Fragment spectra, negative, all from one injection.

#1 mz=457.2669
Small (below 25%): 457.2665 [C21H37N4O7- precursor]	414.2438	327.2402 [C16H31N4O3-]	270.2185 [C14H28N3O2-]	210.1245 [C10H16N3O2-]	201.1245 [C9H17N2O3-]	157.1345 [C8H17N2O-]	129.1035 [C6H13N2O-]	115.0513 [C4H7N2O2-]	101.0245 [C4H5O3-]	98.0248 [C4H4NO2-]	73.0407 [C2H5N2O-]	73.0294 [C3H5O2-]	71.0138 [C3H3O2-]	58.0298 | Large (above 25% of base peak): 413.2401 [C19H33N4O6- loss of C2H4O]	130.0873 [C6H12NO2-]	59.0138 [C2H3O2-]
Likely formula C21H38N4O7 ([M-H]-, ion C21H37N4O7-). Class: Carboxylic acids and derivatives. Estimated probability 0.97. Collision energy 27.5.

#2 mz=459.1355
Small (below 25%): 263.0006	224.0697	179.0401	164.0134	161.0456 [C6H9O5-]	160.8290	118.0508	116.9283	115.0701	113.0244 [C5H5O3-]	101.0243 [C4H5O3-]	85.0296 [C4H5O2-]	70.9734 | Large (above 25% of base peak): 341.1089 [C12H21O11-]	179.0560 [C6H11O6-]	119.0353 [C4H7O4-]	117.0193 [C4H5O4-]	89.0244 [C3H5O3-]	73.0295 [C3H5O2-]	71.0138 [C3H3O2-]	59.0138 [C2H3O2-]
Composition C16H27O15-; not identified further. Estimated probability 0.98. Collision energy 27.5.

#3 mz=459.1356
Small (below 25%): 341.1085 [C12H21O11-]	179.0561 [C6H11O6-]	179.0349	135.0452	116.9285	99.0086 [C4H3O3-]	89.0245 [C3H5O3-]	71.0137 [C3H3O2-]	59.0137 [C2H3O2-] | Large (above 25% of base peak): 117.0194 [C4H5O4-]	73.0294 [C3H5O2-]
Tentative composition C16H27O15-. Estimated probability 0.76. Collision energy 27.5.

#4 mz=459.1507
Small (below 25%): 168.0384	123.0452 [C7H7O2-] | Large (above 25% of base peak): 167.0349 [C8H7O4-]	152.0115 [C7H4O4-•]	108.0217 [C6H4O2-•]
Likely formula C20H28O12 ([M-H]-, ion C20H27O12-). Class: Tannins. Estimated probability 0.98. Collision energy 27.5.

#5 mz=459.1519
Small (below 25%): 357.1187 [C16H21O9-]	343.0816	315.1083 [C14H19O8-]	255.1025	167.0349 [C8H7O4-]	154.0589	135.0452	133.0142	115.0038	59.0138	57.0345 [C3H5O-] | Large (above 25% of base peak): 153.0557 [C8H9O3-]	123.0452 [C7H7O2-]
Likely formula C20H28O12 ([M-H]-, ion C20H27O12-). Estimated probability 0.98. Collision energy 27.5.

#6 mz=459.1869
Small (below 25%): 343.0817	255.1025	135.0453	133.0659	133.0142 [C4H5O5-]	121.0294 [C7H5O2-]	115.0037 [C4H3O4-]	101.0245	71.0138 [C3H3O2-] | Large (above 25% of base peak): 59.0138 [C2H3O2-]
Composition C21H31O11-; not identified further. Estimated probability 0.99. Collision energy 27.5.

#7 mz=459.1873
Small (below 25%): 343.0826 [C18H15O7-]	179.0351 [C9H7O4-]	135.0452 [C8H7O2-]	133.0143 [C4H5O5-]	119.0505	115.0039 [C4H3O4-]	71.0138 [C3H3O2-] | Large (above 25% of base peak): 59.0138 [C2H3O2-]
Composition C21H31O11-; not identified further. Estimated probability 0.99. Collision energy 27.5.

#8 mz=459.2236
Small (below 25%): 417.2114	399.1973	113.0246 [C5H5O3-]	101.0244 [C4H5O3-]	89.0245 [C3H5O3-]	85.0295 [C4H5O2-]	83.0137	73.0294 [C3H5O2-]	71.0138 [C3H3O2-] | Large (above 25% of base peak): 459.2231 [C22H35O10- precursor]	59.0138 [C2H3O2-]
Likely formula C22H36O10 ([M-H]-, ion C22H35O10-). Estimated probability 0.97. Collision energy 27.5.

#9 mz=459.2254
Small (below 25%): 441.2132 [C22H33O9- loss of H2O]	417.2081	415.2476	175.1488 [C13H19-]	161.0455	113.0245 [C5H5O3-]	89.0244 [C3H5O3-]	85.0295 [C4H5O2-]	83.0138 [C4H3O2-]	73.0294 [C3H5O2-]	71.0138 [C3H3O2-] | Large (above 25% of base peak): 459.2236 [C22H35O10- precursor]	101.0244 [C4H5O3-]	59.0138 [C2H3O2-]
Likely formula C22H36O10 ([M-H]-, ion C22H35O10-). Estimated probability 0.95. Collision energy 27.5.

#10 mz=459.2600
Small (below 25%): 399.2387 [C21H35O7- loss of C2H4O2]	161.0458 [C6H9O5-]	113.0245	101.0245 [C4H5O3-]	89.0245	85.0294 [C4H5O2-]	71.0137 [C3H3O2-]	61.9883 | Large (above 25% of base peak): 59.0138 [C2H3O2-]
Composition C23H39O9-; not identified further. Estimated probability 0.93. Collision energy 27.5.

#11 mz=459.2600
Small (below 25%): 417.2521	399.2389 [C21H35O7- loss of C2H4O2]	113.0245 [C5H5O3-]	101.0244 [C4H5O3-]	89.0244 [C3H5O3-]	85.0295 [C4H5O2-]	73.0295 [C3H5O2-]	71.0138 [C3H3O2-] | Large (above 25% of base peak): 59.0138 [C2H3O2-]
Composition C23H39O9-; not identified further. Estimated probability 0.93. Collision energy 27.5.

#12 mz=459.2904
Small (below 25%): 295.1701 [C20H23O2-]	164.1160 | Large (above 25% of base peak): 459.2902 [C31H39O3- precursor]	283.1702 [C19H23O2-]	163.1128 [C11H15O-]	107.0502 [C7H7O-]
Likely formula C31H40O3 ([M-H]-, ion C31H39O3-). Class: Benzene and substituted derivatives. Estimated probability 1.00. Collision energy 27.5.
Chance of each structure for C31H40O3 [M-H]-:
- Cc1cc(Cc2cc(C)cc(C(C)(C)C)c2O)c(O)c(Cc2cc(C)cc(C(C)(C)C)c2O)c1 (0.48)
- CCCCc1cc(C)cc(Cc2cc(C)cc(Cc3cc(C)cc(CCCC)c3O)c2O)c1O (0.05)
- none of these (0.47)

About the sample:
Source given for the study: Ficus carica
MS platform: Q Exactive
Project: Reference metabolome of Ficus carica, several tissues, redundant spectra removed
